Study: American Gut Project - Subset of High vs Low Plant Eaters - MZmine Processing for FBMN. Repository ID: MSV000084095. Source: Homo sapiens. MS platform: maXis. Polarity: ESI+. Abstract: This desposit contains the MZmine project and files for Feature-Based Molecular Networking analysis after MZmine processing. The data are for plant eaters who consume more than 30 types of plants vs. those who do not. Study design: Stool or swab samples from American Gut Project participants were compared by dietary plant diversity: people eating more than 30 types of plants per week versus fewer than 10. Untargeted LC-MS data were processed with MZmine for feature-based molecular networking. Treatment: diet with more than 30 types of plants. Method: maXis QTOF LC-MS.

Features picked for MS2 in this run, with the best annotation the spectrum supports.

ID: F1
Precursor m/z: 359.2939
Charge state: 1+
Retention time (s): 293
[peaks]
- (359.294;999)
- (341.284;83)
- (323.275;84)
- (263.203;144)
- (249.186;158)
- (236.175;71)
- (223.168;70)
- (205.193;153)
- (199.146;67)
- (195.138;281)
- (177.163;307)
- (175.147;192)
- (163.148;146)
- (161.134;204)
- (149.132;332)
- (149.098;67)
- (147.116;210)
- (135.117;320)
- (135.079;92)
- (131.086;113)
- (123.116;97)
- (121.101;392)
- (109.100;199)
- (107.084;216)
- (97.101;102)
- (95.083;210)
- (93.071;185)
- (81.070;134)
The ion is C24H39O2+. Estimated probability 1.00.
Assigned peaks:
81.070 = C6H9+
97.101 = C7H13+
109.100 = C8H13+
121.101 = C9H13+
123.116 = C9H15+
131.086 = C10H11+
135.117 = C10H15+
147.116 = C11H15+
149.132 = C11H17+
163.148 = C12H19+
175.147 = C13H19+
177.163 = C13H21+
195.138 = C12H19O2+
223.168 = C14H23O2+
341.284 = C24H37O+
359.294 = C24H39O2+ precursor

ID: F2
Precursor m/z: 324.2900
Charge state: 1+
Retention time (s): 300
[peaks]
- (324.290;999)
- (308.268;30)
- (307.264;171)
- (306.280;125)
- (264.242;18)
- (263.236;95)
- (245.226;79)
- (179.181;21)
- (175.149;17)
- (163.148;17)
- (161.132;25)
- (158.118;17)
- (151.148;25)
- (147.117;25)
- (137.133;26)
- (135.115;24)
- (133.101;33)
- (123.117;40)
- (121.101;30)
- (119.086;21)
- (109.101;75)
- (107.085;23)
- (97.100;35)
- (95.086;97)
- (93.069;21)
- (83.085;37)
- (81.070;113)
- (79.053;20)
The ion is C20H38NO2+. Estimated probability 1.00.
Assigned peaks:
79.053 = C6H7+
81.070 = C6H9+
83.085 = C6H11+
93.069 = C7H9+
95.086 = C7H11+
97.100 = C7H13+
107.085 = C8H11+
109.101 = C8H13+
119.086 = C9H11+
121.101 = C9H13+
123.117 = C9H15+
133.101 = C10H13+
135.115 = C10H15+
137.133 = C10H17+
147.117 = C11H15+
151.148 = C11H19+
158.118 = C8H16NO2+
161.132 = C12H17+
163.148 = C12H19+
245.226 = C18H29+
263.236 = C18H31O+
306.280 = C20H36NO+
307.264 = C20H35O2+
324.290 = C20H38NO2+ precursor

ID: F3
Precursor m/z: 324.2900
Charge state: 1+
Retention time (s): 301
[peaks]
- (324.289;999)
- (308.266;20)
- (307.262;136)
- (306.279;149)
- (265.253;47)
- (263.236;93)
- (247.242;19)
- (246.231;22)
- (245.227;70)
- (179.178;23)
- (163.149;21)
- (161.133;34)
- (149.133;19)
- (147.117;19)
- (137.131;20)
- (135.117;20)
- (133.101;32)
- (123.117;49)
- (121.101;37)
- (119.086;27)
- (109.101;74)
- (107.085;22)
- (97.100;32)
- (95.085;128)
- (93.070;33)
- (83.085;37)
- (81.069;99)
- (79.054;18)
The ion is C20H38NO2+. Estimated probability 1.00.
Assigned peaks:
79.054 = C6H7+
81.069 = C6H9+
83.085 = C6H11+
93.070 = C7H9+
95.085 = C7H11+
97.100 = C7H13+
107.085 = C8H11+
109.101 = C8H13+
121.101 = C9H13+
123.117 = C9H15+
133.101 = C10H13+
135.117 = C10H15+
137.131 = C10H17+
149.133 = C11H17+
179.178 = C13H23+
247.242 = C18H31+
263.236 = C18H31O+
306.279 = C20H36NO+
307.262 = C20H35O2+
324.289 = C20H38NO2+ precursor

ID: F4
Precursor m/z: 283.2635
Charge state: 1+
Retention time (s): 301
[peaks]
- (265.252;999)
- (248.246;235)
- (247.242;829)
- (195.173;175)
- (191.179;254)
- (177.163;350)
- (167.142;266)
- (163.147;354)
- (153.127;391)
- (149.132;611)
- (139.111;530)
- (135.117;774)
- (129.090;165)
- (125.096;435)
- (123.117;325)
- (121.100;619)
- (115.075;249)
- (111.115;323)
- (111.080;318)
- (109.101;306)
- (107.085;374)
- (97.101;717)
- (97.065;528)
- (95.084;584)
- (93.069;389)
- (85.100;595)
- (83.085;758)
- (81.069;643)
The ion is C18H35O2+. Estimated probability 1.00.
Assigned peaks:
81.069 = C6H9+
83.085 = C6H11+
85.100 = C6H13+
93.069 = C7H9+
95.084 = C7H11+
97.065 = C6H9O+
97.101 = C7H13+
107.085 = C8H11+
109.101 = C8H13+
111.080 = C7H11O+
115.075 = C6H11O2+
121.100 = C9H13+
123.117 = C9H15+
125.096 = C8H13O+
135.117 = C10H15+
139.111 = C9H15O+
149.132 = C11H17+
153.127 = C10H17O+
167.142 = C11H19O+
195.173 = C13H23O+
247.242 = C18H31+
265.252 = C18H33O+

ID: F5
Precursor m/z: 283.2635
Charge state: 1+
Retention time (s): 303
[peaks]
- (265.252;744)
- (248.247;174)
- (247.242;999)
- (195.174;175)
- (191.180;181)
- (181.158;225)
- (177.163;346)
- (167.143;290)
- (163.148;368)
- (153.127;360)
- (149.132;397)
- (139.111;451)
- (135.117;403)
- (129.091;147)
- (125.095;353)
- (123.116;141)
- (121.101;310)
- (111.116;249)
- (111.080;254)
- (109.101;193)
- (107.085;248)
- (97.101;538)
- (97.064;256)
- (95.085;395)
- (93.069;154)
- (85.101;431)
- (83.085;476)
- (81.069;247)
The ion is C18H35O2+. Estimated probability 1.00.
Assigned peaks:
81.069 = C6H9+
83.085 = C6H11+
85.101 = C6H13+
93.069 = C7H9+
95.085 = C7H11+
97.064 = C6H9O+
97.101 = C7H13+
107.085 = C8H11+
109.101 = C8H13+
111.080 = C7H11O+
111.116 = C8H15+
121.101 = C9H13+
123.116 = C9H15+
125.095 = C8H13O+
129.091 = C7H13O2+
135.117 = C10H15+
139.111 = C9H15O+
149.132 = C11H17+
153.127 = C10H17O+
167.143 = C11H19O+
181.158 = C12H21O+
195.174 = C13H23O+
247.242 = C18H31+
265.252 = C18H33O+

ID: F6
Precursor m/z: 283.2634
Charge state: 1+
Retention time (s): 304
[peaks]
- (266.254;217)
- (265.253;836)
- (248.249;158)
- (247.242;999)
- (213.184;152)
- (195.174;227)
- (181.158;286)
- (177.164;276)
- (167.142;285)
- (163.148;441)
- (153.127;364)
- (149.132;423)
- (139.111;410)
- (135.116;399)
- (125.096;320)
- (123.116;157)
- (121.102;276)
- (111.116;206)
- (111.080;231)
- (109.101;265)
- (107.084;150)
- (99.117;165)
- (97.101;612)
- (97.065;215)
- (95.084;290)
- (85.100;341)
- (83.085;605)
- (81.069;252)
The ion is C18H35O2+. Estimated probability 1.00.
Assigned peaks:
81.069 = C6H9+
83.085 = C6H11+
85.100 = C6H13+
95.084 = C7H11+
97.065 = C6H9O+
97.101 = C7H13+
99.117 = C7H15+
107.084 = C8H11+
109.101 = C8H13+
111.080 = C7H11O+
111.116 = C8H15+
123.116 = C9H15+
125.096 = C8H13O+
135.116 = C10H15+
139.111 = C9H15O+
149.132 = C11H17+
153.127 = C10H17O+
167.142 = C11H19O+
181.158 = C12H21O+
195.174 = C13H23O+
213.184 = C13H25O2+
247.242 = C18H31+
265.253 = C18H33O+

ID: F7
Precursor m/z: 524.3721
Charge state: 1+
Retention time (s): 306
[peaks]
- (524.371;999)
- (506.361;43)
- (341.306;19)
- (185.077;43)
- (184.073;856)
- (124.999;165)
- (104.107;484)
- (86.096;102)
LPC 18:0, C26H54NO7P, [M+H]+; lysophosphatidylcholine by its class-specific fragments.
Assigned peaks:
86.096 = C5H12N+
104.107 = C5H14NO+
124.999 = C2H6O4P+
184.073 = C5H15NO4P+
506.361 = C26H53NO6P+
524.371 = C26H55NO7P+ precursor

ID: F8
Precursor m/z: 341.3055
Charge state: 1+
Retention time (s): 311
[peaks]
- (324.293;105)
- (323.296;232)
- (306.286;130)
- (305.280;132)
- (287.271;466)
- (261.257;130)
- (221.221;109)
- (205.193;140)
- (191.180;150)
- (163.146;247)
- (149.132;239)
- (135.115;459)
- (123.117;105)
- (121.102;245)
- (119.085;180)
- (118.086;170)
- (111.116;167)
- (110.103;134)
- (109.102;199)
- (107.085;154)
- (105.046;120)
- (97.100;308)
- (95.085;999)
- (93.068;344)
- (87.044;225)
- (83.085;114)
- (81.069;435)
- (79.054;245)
The ion is C21H41O3+. Estimated probability 0.99.
Assigned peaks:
79.054 = C6H7+
81.069 = C6H9+
83.085 = C6H11+
87.044 = C4H7O2+
95.085 = C7H11+
97.100 = C7H13+
107.085 = C8H11+
111.116 = C8H15+
119.085 = C9H11+
121.102 = C9H13+
123.117 = C9H15+
149.132 = C11H17+
261.257 = C19H33+
287.271 = C21H35+

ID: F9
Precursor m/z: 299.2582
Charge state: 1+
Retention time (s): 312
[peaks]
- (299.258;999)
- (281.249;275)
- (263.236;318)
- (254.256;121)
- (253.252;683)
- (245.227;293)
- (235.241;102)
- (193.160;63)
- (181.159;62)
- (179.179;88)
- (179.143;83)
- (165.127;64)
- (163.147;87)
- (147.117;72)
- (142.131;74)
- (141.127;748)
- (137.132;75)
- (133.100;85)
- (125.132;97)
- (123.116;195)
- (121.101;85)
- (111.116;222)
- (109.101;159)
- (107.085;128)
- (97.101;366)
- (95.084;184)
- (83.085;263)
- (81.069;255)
The ion is C18H35O3+. Likely class: Fatty Acyls. Estimated probability 1.00.
Assigned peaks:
81.069 = C6H9+
83.085 = C6H11+
95.084 = C7H11+
97.101 = C7H13+
107.085 = C8H11+
109.101 = C8H13+
111.116 = C8H15+
121.101 = C9H13+
123.116 = C9H15+
125.132 = C9H17+
133.100 = C10H13+
137.132 = C10H17+
141.127 = C9H17O+
147.117 = C11H15+
163.147 = C12H19+
179.179 = C13H23+
181.159 = C12H21O+
235.241 = C17H31+
245.227 = C18H29+
253.252 = C17H33O+
263.236 = C18H31O+
299.258 = C18H35O3+ precursor

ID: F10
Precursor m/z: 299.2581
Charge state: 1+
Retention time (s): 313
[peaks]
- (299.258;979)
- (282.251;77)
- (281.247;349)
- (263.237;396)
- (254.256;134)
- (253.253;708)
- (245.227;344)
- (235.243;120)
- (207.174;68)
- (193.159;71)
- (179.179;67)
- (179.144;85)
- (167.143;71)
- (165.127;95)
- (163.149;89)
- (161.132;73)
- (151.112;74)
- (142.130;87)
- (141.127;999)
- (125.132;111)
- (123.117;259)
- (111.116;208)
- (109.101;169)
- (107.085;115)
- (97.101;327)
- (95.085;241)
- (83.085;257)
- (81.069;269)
The ion is C18H35O3+. Likely class: Fatty Acyls. Estimated probability 1.00.
Assigned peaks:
81.069 = C6H9+
83.085 = C6H11+
95.085 = C7H11+
97.101 = C7H13+
107.085 = C8H11+
109.101 = C8H13+
111.116 = C8H15+
123.117 = C9H15+
125.132 = C9H17+
141.127 = C9H17O+
151.112 = C10H15O+
161.132 = C12H17+
163.149 = C12H19+
167.143 = C11H19O+
179.179 = C13H23+
245.227 = C18H29+
253.253 = C17H33O+
263.237 = C18H31O+
281.247 = C18H33O2+
299.258 = C18H35O3+ precursor

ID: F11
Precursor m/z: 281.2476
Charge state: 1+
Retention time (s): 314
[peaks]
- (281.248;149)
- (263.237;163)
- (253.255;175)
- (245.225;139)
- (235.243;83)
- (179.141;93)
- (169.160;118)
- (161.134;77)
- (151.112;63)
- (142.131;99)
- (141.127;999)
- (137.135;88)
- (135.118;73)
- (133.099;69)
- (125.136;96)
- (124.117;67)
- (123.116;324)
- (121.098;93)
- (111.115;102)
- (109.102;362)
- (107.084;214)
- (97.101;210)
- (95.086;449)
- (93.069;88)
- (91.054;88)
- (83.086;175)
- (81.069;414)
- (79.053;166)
The ion is C18H33O2+. Estimated probability 1.00.
Assigned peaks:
79.053 = C6H7+
81.069 = C6H9+
83.086 = C6H11+
91.054 = C7H7+
93.069 = C7H9+
95.086 = C7H11+
97.101 = C7H13+
109.102 = C8H13+
123.116 = C9H15+
141.127 = C9H17O+
151.112 = C10H15O+
245.225 = C18H29+
263.237 = C18H31O+
281.248 = C18H33O2+ precursor

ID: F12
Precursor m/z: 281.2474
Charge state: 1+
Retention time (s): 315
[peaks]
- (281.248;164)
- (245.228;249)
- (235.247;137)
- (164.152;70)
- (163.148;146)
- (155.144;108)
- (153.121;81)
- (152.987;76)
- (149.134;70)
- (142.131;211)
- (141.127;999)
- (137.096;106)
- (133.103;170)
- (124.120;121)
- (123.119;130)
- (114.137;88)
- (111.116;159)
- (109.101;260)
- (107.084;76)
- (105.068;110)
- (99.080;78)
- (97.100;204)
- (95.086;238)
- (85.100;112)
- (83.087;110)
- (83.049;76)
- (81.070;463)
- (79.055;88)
The ion is C18H33O2+. Estimated probability 1.00.
Assigned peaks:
81.070 = C6H9+
83.049 = C5H7O+
85.100 = C6H13+
95.086 = C7H11+
97.100 = C7H13+
99.080 = C6H11O+
109.101 = C8H13+
111.116 = C8H15+
137.096 = C9H13O+
141.127 = C9H17O+
163.148 = C12H19+
281.248 = C18H33O2+ precursor

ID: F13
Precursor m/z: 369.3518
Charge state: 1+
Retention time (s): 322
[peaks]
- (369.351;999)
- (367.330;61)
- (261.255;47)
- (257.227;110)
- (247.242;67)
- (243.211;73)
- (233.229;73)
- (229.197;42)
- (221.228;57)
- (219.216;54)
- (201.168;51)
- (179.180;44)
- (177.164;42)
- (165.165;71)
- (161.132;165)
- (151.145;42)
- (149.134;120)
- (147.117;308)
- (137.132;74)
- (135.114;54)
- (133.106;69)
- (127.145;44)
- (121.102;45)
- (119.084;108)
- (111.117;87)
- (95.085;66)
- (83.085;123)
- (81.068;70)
The ion is C27H45+. Likely class: Steroids and steroid derivatives. Estimated probability 0.99.
Ranked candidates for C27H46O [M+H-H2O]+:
Cholesterol, CC(C)CCCC(C)C1CCC2C3CC=C4CC(O)CCC4(C)C3CCC12C 0.11
CC(C)CCCC(C)C1CCC2C3C(O)CC4=CCCCC4(C)C3CCC12C 0.04
CC(C)CCCC(C)C1CCC2C3CC(O)C4=CCCCC4(C)C3CCC12C 0.03
none of these 0.82
Assigned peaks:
83.085 = C6H11+
95.085 = C7H11+
111.117 = C8H15+
119.084 = C9H11+
137.132 = C10H17+
147.117 = C11H15+
161.132 = C12H17+
177.164 = C13H21+
179.180 = C13H23+
243.211 = C18H27+
247.242 = C18H31+
369.351 = C27H45+ precursor

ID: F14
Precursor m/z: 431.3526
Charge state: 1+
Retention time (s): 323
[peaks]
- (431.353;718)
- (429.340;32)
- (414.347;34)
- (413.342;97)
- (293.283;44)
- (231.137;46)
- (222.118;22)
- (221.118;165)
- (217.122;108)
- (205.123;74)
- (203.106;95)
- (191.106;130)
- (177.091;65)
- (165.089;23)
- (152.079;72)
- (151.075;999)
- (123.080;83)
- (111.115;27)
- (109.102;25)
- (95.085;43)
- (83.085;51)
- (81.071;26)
The ion is C28H47O3+. Likely class: Prenol lipids. Estimated probability 1.00.
Assigned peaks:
83.085 = C6H11+
95.085 = C7H11+
123.080 = C8H11O+
151.075 = C9H11O2+
177.091 = C11H13O2+
191.106 = C12H15O2+
203.106 = C13H15O2+
217.122 = C14H17O2+
221.118 = C13H17O3+
231.137 = C15H19O2+
293.283 = C20H37O+
413.342 = C28H45O2+
431.353 = C28H47O3+ precursor

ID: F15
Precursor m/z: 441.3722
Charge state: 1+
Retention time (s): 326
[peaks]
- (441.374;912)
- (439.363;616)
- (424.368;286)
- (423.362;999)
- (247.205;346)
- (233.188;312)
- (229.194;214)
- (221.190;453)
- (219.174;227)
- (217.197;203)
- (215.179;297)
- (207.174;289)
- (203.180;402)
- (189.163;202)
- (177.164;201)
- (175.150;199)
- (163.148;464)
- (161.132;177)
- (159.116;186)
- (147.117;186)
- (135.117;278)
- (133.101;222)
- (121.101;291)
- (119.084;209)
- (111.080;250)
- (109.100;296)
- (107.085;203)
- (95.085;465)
The ion is C30H49O2+. Estimated probability 1.00.
Assigned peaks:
95.085 = C7H11+
107.085 = C8H11+
109.100 = C8H13+
111.080 = C7H11O+
119.084 = C9H11+
121.101 = C9H13+
133.101 = C10H13+
135.117 = C10H15+
147.117 = C11H15+
159.116 = C12H15+
161.132 = C12H17+
163.148 = C12H19+
177.164 = C13H21+
189.163 = C14H21+
207.174 = C14H23O+
215.179 = C16H23+
219.174 = C15H23O+
221.190 = C15H25O+
229.194 = C17H25+
233.188 = C16H25O+
247.205 = C17H27O+
423.362 = C30H47O+
441.374 = C30H49O2+ precursor

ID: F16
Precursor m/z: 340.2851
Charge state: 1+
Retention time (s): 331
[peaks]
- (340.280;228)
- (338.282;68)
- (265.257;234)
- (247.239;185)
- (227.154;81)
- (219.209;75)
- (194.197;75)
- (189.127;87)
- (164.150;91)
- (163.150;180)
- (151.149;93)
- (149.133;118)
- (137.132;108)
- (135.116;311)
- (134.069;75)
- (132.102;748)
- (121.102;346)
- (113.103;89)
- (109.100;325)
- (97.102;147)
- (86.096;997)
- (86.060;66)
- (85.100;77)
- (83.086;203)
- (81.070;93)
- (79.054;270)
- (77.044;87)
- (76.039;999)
Ion C20H38NO3+, likely [M+H]+ of C20H37NO3; structure open. Likely class: Carboxylic acids and derivatives. Estimated probability 0.73.
Assigned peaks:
76.039 = C2H6NO2+
79.054 = C6H7+
81.070 = C6H9+
83.086 = C6H11+
85.100 = C6H13+
86.060 = C4H8NO+
86.096 = C5H12N+
97.102 = C7H13+
109.100 = C8H13+
121.102 = C9H13+
132.102 = C6H14NO2+
135.116 = C10H15+
137.132 = C10H17+
151.149 = C11H19+
340.280 = C20H38NO3+ precursor

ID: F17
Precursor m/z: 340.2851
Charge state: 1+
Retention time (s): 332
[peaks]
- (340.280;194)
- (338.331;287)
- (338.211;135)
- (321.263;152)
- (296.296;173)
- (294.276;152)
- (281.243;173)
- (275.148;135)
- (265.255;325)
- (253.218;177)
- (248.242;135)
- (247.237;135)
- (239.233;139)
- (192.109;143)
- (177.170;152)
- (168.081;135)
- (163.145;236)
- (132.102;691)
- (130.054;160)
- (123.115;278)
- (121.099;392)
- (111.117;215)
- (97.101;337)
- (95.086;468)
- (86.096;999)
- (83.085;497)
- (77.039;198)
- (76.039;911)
The ion is C20H38NO3+. Likely class: Carboxylic acids and derivatives. Estimated probability 1.00.
Assigned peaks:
76.039 = C2H6NO2+
77.039 = C6H5+
83.085 = C6H11+
86.096 = C5H12N+
95.086 = C7H11+
97.101 = C7H13+
111.117 = C8H15+
132.102 = C6H14NO2+
340.280 = C20H38NO3+ precursor

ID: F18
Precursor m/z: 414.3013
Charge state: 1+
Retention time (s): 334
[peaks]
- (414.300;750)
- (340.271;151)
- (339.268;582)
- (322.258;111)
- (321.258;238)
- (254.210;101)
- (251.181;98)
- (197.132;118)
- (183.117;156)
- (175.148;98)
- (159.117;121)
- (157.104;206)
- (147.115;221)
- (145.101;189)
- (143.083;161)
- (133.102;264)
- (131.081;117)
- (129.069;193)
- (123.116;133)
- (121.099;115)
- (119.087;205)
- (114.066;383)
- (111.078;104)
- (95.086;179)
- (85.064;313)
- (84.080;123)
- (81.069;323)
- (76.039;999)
The ion is C26H40NO3+. Likely class: Steroids and steroid derivatives. Estimated probability 1.00.
Ranked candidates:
CC(CCC(=O)NCC(=O)O)C1CCC2C3CC=C4CC(O)CCC4(C)C3CCC12C as [M+H-H2O]+ 0.17
Glycohyodeoxycholic acid, CC(CCC(=O)NCC(=O)O)C1CCC2C3CC(O)C4CC(O)CCC4(C)C3CCC12C as [M+H-2H2O]+ 0.09
Glycoursodeoxycholic acid, CC(CCC(=O)NCC(=O)O)C1CCC2C3C(O)CC4CC(O)CCC4(C)C3CCC12C as [M+H-2H2O]+ 0.06
glycodeoxycholic acid, CC(CCC(=O)NCC(=O)O)C1CCC2C3CCC4CC(O)CCC4(C)C3CC(O)C12C as [M+H-2H2O]+ 0.04
none of these 0.64
Assigned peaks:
76.039 = C2H6NO2+
84.080 = C5H10N+
85.064 = C5H9O+
95.086 = C7H11+
123.116 = C9H15+
129.069 = C10H9+
133.102 = C10H13+
145.101 = C11H13+
175.148 = C13H19+
197.132 = C15H17+
254.210 = C15H28NO2+
321.258 = C24H33+
339.268 = C24H35O+
414.300 = C26H40NO3+ precursor

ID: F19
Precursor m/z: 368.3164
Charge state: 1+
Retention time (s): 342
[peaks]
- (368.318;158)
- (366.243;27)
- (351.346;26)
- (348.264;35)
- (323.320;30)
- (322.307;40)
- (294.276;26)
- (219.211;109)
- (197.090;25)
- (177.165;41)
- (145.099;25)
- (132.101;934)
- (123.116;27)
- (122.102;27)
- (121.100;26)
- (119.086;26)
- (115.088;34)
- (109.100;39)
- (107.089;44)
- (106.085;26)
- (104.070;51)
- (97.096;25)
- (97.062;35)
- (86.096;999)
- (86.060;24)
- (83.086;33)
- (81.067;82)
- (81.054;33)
[M+H]+ of FA 16:1 amide of leucine, C22H41NO3. Estimated probability 0.90.
Assigned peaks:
86.096 = C5H12N+
104.070 = C4H10NO2+
132.101 = C6H14NO2+
219.211 = C16H27+
368.318 = C22H42NO3+ precursor

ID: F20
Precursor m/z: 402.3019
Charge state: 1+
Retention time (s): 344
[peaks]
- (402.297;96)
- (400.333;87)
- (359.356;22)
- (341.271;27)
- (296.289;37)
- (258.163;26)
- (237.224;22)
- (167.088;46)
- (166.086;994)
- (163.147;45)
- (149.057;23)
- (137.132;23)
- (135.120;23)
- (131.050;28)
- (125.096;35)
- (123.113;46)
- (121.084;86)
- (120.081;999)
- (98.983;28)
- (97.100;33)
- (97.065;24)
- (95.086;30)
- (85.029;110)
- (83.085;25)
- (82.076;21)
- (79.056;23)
Level 3: C25H39NO3 | [M+H]+ | FA 16:1 amide of phenylalanine or isomer.
Assigned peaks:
83.085 = C6H11+
95.086 = C7H11+
97.100 = C7H13+
120.081 = C8H10N+
166.086 = C9H12NO2+
402.297 = C25H40NO3+ precursor

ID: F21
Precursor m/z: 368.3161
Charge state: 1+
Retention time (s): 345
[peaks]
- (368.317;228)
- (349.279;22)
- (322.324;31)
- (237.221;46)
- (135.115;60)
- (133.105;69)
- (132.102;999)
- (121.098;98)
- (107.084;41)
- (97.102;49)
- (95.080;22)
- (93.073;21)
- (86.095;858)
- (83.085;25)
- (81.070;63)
FA 16:1 amide of leucine, C22H41NO3, [M+H]+ (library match). Belongs to N-acyl amide.
Assigned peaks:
81.070 = C6H9+
83.085 = C6H11+
86.095 = C5H12N+
97.102 = C7H13+
132.102 = C6H14NO2+
237.221 = C16H29O+
368.317 = C22H42NO3+ precursor

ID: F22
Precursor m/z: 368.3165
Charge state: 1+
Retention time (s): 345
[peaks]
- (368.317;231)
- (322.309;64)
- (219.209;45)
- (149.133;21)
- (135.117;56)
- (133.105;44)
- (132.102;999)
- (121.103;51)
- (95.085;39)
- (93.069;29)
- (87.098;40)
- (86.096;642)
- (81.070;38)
[M+H]+ of FA 16:1 amide of leucine, C22H41NO3. Estimated probability 0.93.
Assigned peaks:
86.096 = C5H12N+
132.102 = C6H14NO2+
135.117 = C10H15+
219.209 = C16H27+
322.309 = C21H40NO+
368.317 = C22H42NO3+ precursor
